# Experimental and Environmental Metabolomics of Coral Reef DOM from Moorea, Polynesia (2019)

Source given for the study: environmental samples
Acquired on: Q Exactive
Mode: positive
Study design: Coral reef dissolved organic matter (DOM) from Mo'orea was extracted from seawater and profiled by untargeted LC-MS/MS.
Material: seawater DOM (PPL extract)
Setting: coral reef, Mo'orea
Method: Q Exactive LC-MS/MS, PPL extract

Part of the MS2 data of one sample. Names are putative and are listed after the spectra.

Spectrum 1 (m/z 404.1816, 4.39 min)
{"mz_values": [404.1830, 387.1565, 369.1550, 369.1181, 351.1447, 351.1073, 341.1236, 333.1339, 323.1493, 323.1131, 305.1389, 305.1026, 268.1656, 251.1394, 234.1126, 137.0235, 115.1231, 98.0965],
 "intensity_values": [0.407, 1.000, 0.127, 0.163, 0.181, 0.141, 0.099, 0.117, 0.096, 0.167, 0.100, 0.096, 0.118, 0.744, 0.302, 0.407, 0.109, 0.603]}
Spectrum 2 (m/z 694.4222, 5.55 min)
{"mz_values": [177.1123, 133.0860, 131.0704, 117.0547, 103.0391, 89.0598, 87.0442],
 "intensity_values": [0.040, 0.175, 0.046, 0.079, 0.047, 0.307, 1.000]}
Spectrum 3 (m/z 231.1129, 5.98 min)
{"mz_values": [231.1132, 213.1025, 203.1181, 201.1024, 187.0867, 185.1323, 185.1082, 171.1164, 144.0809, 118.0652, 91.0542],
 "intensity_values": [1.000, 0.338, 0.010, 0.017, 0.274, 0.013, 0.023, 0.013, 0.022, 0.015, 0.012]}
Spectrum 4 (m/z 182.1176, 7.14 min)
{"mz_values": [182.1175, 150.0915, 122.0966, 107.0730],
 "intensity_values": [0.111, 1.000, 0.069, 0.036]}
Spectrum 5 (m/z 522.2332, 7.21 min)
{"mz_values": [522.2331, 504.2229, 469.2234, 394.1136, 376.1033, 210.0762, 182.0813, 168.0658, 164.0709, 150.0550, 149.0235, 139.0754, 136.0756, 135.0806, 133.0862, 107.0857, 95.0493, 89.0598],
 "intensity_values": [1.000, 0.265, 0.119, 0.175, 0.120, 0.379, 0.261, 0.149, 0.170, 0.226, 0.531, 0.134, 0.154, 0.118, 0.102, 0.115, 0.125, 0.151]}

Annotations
1 (404.1816): C20H26N3O6+; most likely C20H25N3O6 as [M+H]+. No structure assigned. Likely class: Benzene and substituted derivatives. Estimated probability 0.99.
Ranked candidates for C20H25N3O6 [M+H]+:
- Myxochelin B, NCC(CCCCNC(=O)c1cccc(O)c1O)NC(=O)c1cccc(O)c1O: 0.43
- NC(CCCCNC(=O)c1cccc(O)c1O)CNC(=O)c1cccc(O)c1O (in silico): 0.05
- none of these: 0.52
Peak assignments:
- 404.1830: precursor
- 387.1565: C20H23N2O6+ loss of NH3
- 333.1339: C18H21O6+ loss of C2H5N3
- 323.1493: C17H23O6+ loss of C3H3N3
- 305.1389: C17H21O5+ loss of C3H5N3O
- 305.1026: C16H17O6+ loss of C4H9N3
- 268.1656: C13H22N3O3+ loss of C7H4O3
- 251.1394: C13H19N2O3+ loss of C7H7NO3
- 234.1126: C13H16NO3+ loss of C7H10N2O3
- 137.0235: C7H5O3+
- 115.1231: C6H15N2+
- 98.0965: C6H12N+
2 (694.4222): C30H64NO16+; most likely C30H60O16 as [M+NH4]+. No structure assigned. Likely class: Organooxygen compounds. Estimated probability 0.98.
Ranked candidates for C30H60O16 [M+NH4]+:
- CC(=O)OCCOCCOCCOCCOCCOCCOCCOCCOCCOCCOCCOCCOCCOCCO (in silico): 0.18
- none of these: 0.82
Peak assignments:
- 177.1123: C8H17O4+
- 133.0860: C6H13O3+
- 131.0704: C6H11O3+
- 117.0547: C5H9O3+
- 103.0391: C4H7O3+
- 89.0598: C4H9O2+
- 87.0442: C4H7O2+
3 (231.1129): C13H15N2O2+; most likely C13H14N2O2 as [M+H]+. No structure assigned. Estimated probability 0.72.
Peak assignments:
- 231.1132: precursor
- 213.1025: C13H13N2O+ loss of H2O
- 201.1024: C12H13N2O+ loss of CH2O
- 187.0867: C11H11N2O+ loss of C2H4O
- 185.1082: C12H13N2+ loss of CH2O2
- 144.0809: C10H10N+ loss of C3H5NO2
- 118.0652: C8H8N+ loss of C5H7NO2
4 (182.1176): C10H16NO2+; most likely C10H15NO2 as [M+H]+. No structure assigned. Likely class: Pyridines and derivatives. Estimated probability 0.94.
Peak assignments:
- 182.1175: precursor
- 150.0915: C9H12NO+ loss of CH4O
- 122.0966: C8H12N+ loss of C2H4O2
5 (522.2332): Tentative composition C26H36NO10+.
Peak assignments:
- 522.2331: precursor
- 504.2229: C26H34NO9+ loss of H2O
- 394.1136: C18H20NO9+ loss of C8H16O
- 376.1033: C18H18NO8+ loss of C8H18O2
- 210.0762: C10H12NO4+
- 182.0813: C9H12NO3+
- 168.0658: C8H10NO3+
- 164.0709: C9H10NO2+
- 150.0550: C8H8NO2+
- 149.0235: C8H5O3+
- 139.0754: C8H11O2+
- 136.0756: C8H10NO+
- 135.0806: C9H11O+
- 133.0862: C6H13O3+
- 107.0857: C8H11+
- 95.0493: C6H7O+
- 89.0598: C4H9O2+
